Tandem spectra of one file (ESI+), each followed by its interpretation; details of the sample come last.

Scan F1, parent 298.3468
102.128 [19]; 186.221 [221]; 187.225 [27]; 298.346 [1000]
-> Composition C20H44N+; not identified further. Likely class: Organonitrogen compounds. (p = 0.97). RT = 584 s.
Annotated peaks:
298.346 C20H44N+ precursor
186.221 C12H28N+
102.128 C6H16N+

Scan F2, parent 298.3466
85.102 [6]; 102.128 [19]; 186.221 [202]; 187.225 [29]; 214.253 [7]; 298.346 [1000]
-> Composition C20H44N+; not identified further. Likely class: Organonitrogen compounds. (p = 0.97). RT = 590 s.
Annotated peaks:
298.346 C20H44N+ precursor
186.221 C12H28N+
102.128 C6H16N+

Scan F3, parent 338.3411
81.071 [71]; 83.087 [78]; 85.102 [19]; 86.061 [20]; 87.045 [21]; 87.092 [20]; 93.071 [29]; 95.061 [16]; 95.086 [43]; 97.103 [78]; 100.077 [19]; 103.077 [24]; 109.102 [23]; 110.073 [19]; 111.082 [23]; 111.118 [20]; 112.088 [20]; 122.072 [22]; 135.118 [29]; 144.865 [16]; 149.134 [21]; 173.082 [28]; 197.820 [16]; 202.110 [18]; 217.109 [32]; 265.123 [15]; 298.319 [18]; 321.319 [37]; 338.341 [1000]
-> Composition C22H44NO+; not identified further. (p = 1.00). RT = 580 s.
Annotated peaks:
338.341 C22H44NO+ precursor
321.319 C22H41O+ (loss of NH3)
149.134 C11H17+
135.118 C10H15+
111.118 C8H15+
111.082 C7H11O+
109.102 C8H13+
100.077 C5H10NO+
97.103 C7H13+
95.086 C7H11+
93.071 C7H9+
86.061 C4H8NO+
85.102 C6H13+
83.087 C6H11+
81.071 C6H9+

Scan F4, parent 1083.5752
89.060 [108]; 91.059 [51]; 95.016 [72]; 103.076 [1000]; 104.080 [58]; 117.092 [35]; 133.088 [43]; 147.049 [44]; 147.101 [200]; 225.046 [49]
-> No confident match or formula. RT = 589 s

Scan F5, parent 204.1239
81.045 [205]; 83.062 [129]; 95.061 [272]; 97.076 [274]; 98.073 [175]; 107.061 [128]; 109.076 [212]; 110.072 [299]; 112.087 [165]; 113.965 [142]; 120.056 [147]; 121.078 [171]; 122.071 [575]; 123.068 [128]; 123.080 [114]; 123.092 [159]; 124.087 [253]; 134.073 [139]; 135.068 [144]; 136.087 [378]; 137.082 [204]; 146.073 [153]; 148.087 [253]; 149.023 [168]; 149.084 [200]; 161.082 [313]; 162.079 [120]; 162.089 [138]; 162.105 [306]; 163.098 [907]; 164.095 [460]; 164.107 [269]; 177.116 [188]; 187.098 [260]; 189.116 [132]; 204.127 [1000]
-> Composition C10H14N5+; not identified further. (p = 1.00). RT = 585 s.
Annotated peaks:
204.127 C10H14N5+ precursor
187.098 C10H11N4+ (loss of NH3)
177.116 C9H13N4+ (loss of HCN)
164.095 C7H10N5+ (loss of C3H4)
163.098 C8H11N4+ (loss of C2H3N)
162.105 C9H12N3+ (loss of CH2N2)
162.079 C7H8N5+ (loss of C3H6)
161.082 C8H9N4+ (loss of C2H5N)
149.084 C7H9N4+ (loss of C3H5N)
148.087 C8H10N3+ (loss of C2H4N2)
146.073 C8H8N3+ (loss of C2H6N2)
137.082 C6H9N4+ (loss of C4H5N)
136.087 C7H10N3+ (loss of C3H4N2)
135.068 C6H7N4+ (loss of C4H7N)
134.073 C7H8N3+ (loss of C3H6N2)
124.087 C6H10N3+ (loss of C4H4N2)
123.092 C7H11N2+ (loss of C3H3N3)
123.068 C5H7N4+ (loss of C5H7N)
122.071 C6H8N3+ (loss of C4H6N2)
121.078 C7H9N2+ (loss of C3H5N3)
120.056 C6H6N3+ (loss of C4H8N2)
112.087 C5H10N3+ (loss of C5H4N2)
110.072 C5H8N3+ (loss of C5H6N2)
109.076 C6H9N2+ (loss of C4H5N3)
107.061 C6H7N2+ (loss of C4H7N3)
98.073 C4H8N3+
97.076 C5H9N2+
95.061 C5H7N2+
83.062 C4H7N2+
81.045 C4H5N2+

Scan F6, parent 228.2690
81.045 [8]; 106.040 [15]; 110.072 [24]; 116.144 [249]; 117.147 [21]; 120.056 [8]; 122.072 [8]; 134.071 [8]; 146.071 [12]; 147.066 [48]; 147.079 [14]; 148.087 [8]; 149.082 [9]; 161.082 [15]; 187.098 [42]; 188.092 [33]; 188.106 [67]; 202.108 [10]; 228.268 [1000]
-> Composition C15H34N+; not identified further. Likely class: Organonitrogen compounds. (p = 0.96). RT = 590 s.
Annotated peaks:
228.268 C15H34N+ precursor
116.144 C7H18N+

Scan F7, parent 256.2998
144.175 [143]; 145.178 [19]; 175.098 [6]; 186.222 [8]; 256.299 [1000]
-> Composition C17H38N+; not identified further. Likely class: Organonitrogen compounds. (p = 1.00). RT = 591 s.
Annotated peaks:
256.299 C17H38N+ precursor
186.222 C12H28N+ (loss of C5H10)
144.175 C9H22N+

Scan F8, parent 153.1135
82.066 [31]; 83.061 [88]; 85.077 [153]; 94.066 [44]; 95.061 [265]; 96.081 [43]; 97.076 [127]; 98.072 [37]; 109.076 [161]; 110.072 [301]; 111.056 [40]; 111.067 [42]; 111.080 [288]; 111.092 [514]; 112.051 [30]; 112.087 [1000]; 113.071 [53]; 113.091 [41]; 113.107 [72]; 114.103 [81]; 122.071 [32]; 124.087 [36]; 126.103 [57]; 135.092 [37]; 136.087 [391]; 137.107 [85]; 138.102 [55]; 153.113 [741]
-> Composition C7H13N4+; not identified further. (p = 1.00). RT = 590 s.
Annotated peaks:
153.113 C7H13N4+ precursor
136.087 C7H10N3+ (loss of NH3)
126.103 C6H12N3+ (loss of HCN)
114.103 C5H12N3+ (loss of C2HN)
113.107 C6H13N2+ (loss of CN2)
112.087 C5H10N3+ (loss of C2H3N)
111.092 C6H11N2+ (loss of CH2N2)
111.067 C4H7N4+ (loss of C3H6)
110.072 C5H8N3+ (loss of C2H5N)
109.076 C6H9N2+ (loss of CH4N2)
97.076 C5H9N2+ (loss of C2H4N2)
96.081 C6H10N+ (loss of CH3N3)
95.061 C5H7N2+ (loss of C2H6N2)
94.066 C6H8N+ (loss of CH5N3)
85.077 C4H9N2+ (loss of C3H4N2)
83.061 C4H7N2+ (loss of C3H6N2)

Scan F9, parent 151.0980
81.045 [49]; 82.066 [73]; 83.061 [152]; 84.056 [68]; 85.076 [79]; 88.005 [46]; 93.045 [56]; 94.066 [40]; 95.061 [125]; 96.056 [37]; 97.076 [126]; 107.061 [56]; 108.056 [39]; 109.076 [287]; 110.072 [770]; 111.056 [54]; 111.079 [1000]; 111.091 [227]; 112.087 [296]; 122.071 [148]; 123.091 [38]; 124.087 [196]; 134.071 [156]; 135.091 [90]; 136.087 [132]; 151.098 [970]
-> Composition C7H11N4+; not identified further. (p = 0.99). RT = 579 s.
Annotated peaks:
151.098 C7H11N4+ precursor
134.071 C7H8N3+ (loss of NH3)
124.087 C6H10N3+ (loss of HCN)
122.071 C6H8N3+ (loss of CH3N)
112.087 C5H10N3+ (loss of C2HN)
111.091 C6H11N2+ (loss of CN2)
110.072 C5H8N3+ (loss of C2H3N)
109.076 C6H9N2+ (loss of CH2N2)
107.061 C6H7N2+ (loss of CH4N2)
97.076 C5H9N2+ (loss of C2H2N2)
95.061 C5H7N2+ (loss of C2H4N2)
94.066 C6H8N+ (loss of CH3N3)
93.045 C5H5N2+ (loss of C2H6N2)
85.076 C4H9N2+ (loss of C3H2N2)
84.056 C3H6N3+ (loss of C4H5N)
83.061 C4H7N2+ (loss of C3H4N2)
82.066 C5H8N+ (loss of C2H3N3)
81.045 C4H5N2+ (loss of C3H6N2)

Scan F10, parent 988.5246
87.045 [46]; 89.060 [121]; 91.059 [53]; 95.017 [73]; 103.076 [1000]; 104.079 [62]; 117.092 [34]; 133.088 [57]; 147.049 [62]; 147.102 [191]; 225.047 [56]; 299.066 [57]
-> No annotation. RT = 586 s

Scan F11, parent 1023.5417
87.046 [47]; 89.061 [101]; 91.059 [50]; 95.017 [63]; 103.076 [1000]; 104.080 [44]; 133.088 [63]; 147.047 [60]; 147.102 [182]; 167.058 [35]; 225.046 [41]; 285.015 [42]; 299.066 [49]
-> No annotation. RT = 588 s

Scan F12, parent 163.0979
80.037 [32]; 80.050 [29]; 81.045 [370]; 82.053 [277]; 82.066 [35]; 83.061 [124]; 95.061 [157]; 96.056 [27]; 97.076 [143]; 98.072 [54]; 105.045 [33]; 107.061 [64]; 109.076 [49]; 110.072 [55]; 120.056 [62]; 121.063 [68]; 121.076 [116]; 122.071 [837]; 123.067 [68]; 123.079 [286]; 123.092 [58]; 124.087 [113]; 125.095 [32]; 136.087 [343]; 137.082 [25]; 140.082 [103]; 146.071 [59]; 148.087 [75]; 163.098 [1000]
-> Composition C8H11N4+; not identified further. (p = 1.00). RT = 587 s.
Annotated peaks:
163.098 C8H11N4+ precursor
146.071 C8H8N3+ (loss of NH3)
136.087 C7H10N3+ (loss of HCN)
124.087 C6H10N3+ (loss of C2HN)
123.092 C7H11N2+ (loss of CN2)
123.067 C5H7N4+ (loss of C3H4)
122.071 C6H8N3+ (loss of C2H3N)
121.076 C7H9N2+ (loss of CH2N2)
120.056 C6H6N3+ (loss of C2H5N)
110.072 C5H8N3+ (loss of C3H3N)
109.076 C6H9N2+ (loss of C2H2N2)
107.061 C6H7N2+ (loss of C2H4N2)
98.072 C4H8N3+ (loss of C4H3N)
97.076 C5H9N2+ (loss of C3H2N2)
95.061 C5H7N2+ (loss of C3H4N2)
83.061 C4H7N2+ (loss of C4H4N2)
82.066 C5H8N+ (loss of C3H3N3)
81.045 C4H5N2+ (loss of C4H6N2)

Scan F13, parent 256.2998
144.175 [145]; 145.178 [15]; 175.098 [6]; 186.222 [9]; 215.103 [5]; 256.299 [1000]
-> Composition C17H38N+; not identified further. Likely class: Organonitrogen compounds. (p = 1.00). RT = 580 s.
Annotated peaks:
256.299 C17H38N+ precursor
186.222 C12H28N+ (loss of C5H10)
144.175 C9H22N+

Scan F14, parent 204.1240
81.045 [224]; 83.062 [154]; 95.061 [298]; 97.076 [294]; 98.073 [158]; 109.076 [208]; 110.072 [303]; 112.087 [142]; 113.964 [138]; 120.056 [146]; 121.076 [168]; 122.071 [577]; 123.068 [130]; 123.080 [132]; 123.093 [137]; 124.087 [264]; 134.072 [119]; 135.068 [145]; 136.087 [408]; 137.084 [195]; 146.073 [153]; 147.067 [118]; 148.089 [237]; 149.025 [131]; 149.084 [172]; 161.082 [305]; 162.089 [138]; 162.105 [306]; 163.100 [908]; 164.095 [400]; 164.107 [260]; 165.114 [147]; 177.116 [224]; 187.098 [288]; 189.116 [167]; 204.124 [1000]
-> Composition C10H14N5+; not identified further. (p = 1.00). RT = 591 s.
Annotated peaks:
204.124 C10H14N5+ precursor
187.098 C10H11N4+ (loss of NH3)
177.116 C9H13N4+ (loss of HCN)
165.114 C8H13N4+ (loss of C2HN)
164.095 C7H10N5+ (loss of C3H4)
163.100 C8H11N4+ (loss of C2H3N)
162.105 C9H12N3+ (loss of CH2N2)
161.082 C8H9N4+ (loss of C2H5N)
149.084 C7H9N4+ (loss of C3H5N)
148.089 C8H10N3+ (loss of C2H4N2)
147.067 C7H7N4+ (loss of C3H7N)
146.073 C8H8N3+ (loss of C2H6N2)
137.084 C6H9N4+ (loss of C4H5N)
136.087 C7H10N3+ (loss of C3H4N2)
135.068 C6H7N4+ (loss of C4H7N)
134.072 C7H8N3+ (loss of C3H6N2)
124.087 C6H10N3+ (loss of C4H4N2)
123.093 C7H11N2+ (loss of C3H3N3)
123.068 C5H7N4+ (loss of C5H7N)
122.071 C6H8N3+ (loss of C4H6N2)
121.076 C7H9N2+ (loss of C3H5N3)
120.056 C6H6N3+ (loss of C4H8N2)
112.087 C5H10N3+ (loss of C5H4N2)
110.072 C5H8N3+ (loss of C5H6N2)
109.076 C6H9N2+ (loss of C4H5N3)
98.073 C4H8N3+
97.076 C5H9N2+
95.061 C5H7N2+
83.062 C4H7N2+
81.045 C4H5N2+

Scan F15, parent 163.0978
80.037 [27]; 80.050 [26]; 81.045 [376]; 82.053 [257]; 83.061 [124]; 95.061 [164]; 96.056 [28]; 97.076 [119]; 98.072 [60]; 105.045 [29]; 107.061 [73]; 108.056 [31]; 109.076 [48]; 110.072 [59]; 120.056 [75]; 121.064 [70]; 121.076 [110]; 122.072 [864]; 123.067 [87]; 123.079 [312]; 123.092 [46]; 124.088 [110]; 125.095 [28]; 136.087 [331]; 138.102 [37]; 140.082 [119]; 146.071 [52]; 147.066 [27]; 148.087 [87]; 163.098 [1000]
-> Composition C8H11N4+; not identified further. (p = 1.00). RT = 581 s.
Annotated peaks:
163.098 C8H11N4+ precursor
146.071 C8H8N3+ (loss of NH3)
136.087 C7H10N3+ (loss of HCN)
124.088 C6H10N3+ (loss of C2HN)
123.092 C7H11N2+ (loss of CN2)
123.067 C5H7N4+ (loss of C3H4)
122.072 C6H8N3+ (loss of C2H3N)
121.076 C7H9N2+ (loss of CH2N2)
120.056 C6H6N3+ (loss of C2H5N)
110.072 C5H8N3+ (loss of C3H3N)
109.076 C6H9N2+ (loss of C2H2N2)
107.061 C6H7N2+ (loss of C2H4N2)
98.072 C4H8N3+ (loss of C4H3N)
97.076 C5H9N2+ (loss of C3H2N2)
95.061 C5H7N2+ (loss of C3H4N2)
83.061 C4H7N2+ (loss of C4H4N2)
81.045 C4H5N2+ (loss of C4H6N2)

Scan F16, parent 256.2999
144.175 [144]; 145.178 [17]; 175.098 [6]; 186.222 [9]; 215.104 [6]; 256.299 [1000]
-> Composition C17H38N+; not identified further. Likely class: Organonitrogen compounds. (p = 1.00). RT = 586 s.
Annotated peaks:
256.299 C17H38N+ precursor
186.222 C12H28N+ (loss of C5H10)
144.175 C9H22N+

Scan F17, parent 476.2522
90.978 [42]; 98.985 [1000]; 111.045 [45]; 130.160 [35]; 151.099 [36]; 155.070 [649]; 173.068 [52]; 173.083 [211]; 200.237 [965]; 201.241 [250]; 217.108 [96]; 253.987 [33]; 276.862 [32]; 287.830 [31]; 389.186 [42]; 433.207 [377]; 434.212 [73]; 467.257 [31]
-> Not annotated. RT = 585 s

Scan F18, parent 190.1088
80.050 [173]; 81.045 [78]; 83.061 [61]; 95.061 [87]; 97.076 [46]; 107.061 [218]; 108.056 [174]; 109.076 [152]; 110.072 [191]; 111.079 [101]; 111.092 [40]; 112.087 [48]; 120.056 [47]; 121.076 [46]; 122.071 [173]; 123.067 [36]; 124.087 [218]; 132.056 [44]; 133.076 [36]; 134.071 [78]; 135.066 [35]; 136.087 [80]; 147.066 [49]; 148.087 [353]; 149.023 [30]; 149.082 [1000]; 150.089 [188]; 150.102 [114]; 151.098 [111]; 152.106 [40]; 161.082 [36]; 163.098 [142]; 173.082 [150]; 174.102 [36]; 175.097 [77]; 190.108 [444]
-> Composition C9H12N5+; not identified further. (p = 0.97). RT = 588 s.
Annotated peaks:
190.108 C9H12N5+ precursor
173.082 C9H9N4+ (loss of NH3)
163.098 C8H11N4+ (loss of HCN)
151.098 C7H11N4+ (loss of C2HN)
150.102 C8H12N3+ (loss of CN2)
149.082 C7H9N4+ (loss of C2H3N)
148.087 C8H10N3+ (loss of CH2N2)
147.066 C7H7N4+ (loss of C2H5N)
136.087 C7H10N3+ (loss of C2H2N2)
134.071 C7H8N3+ (loss of C2H4N2)
132.056 C7H6N3+ (loss of C2H6N2)
124.087 C6H10N3+ (loss of C3H2N2)
122.071 C6H8N3+ (loss of C3H4N2)
121.076 C7H9N2+ (loss of C2H3N3)
120.056 C6H6N3+ (loss of C3H6N2)
112.087 C5H10N3+ (loss of C4H2N2)
110.072 C5H8N3+ (loss of C4H4N2)
109.076 C6H9N2+ (loss of C3H3N3)
108.056 C5H6N3+ (loss of C4H6N2)
107.061 C6H7N2+ (loss of C3H5N3)
97.076 C5H9N2+ (loss of C4H3N3)
95.061 C5H7N2+ (loss of C4H5N3)
83.061 C4H7N2+
81.045 C4H5N2+
80.050 C5H6N+

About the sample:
Sample origin: Homo sapiens
MS platform: Q Exactive
Study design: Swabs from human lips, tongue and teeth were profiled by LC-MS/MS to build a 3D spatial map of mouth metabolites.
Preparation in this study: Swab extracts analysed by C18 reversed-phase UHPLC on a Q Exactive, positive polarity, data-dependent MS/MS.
Method: C18 RP-UHPLC, Q Exactive, positive mode
Material: mouth swab
Data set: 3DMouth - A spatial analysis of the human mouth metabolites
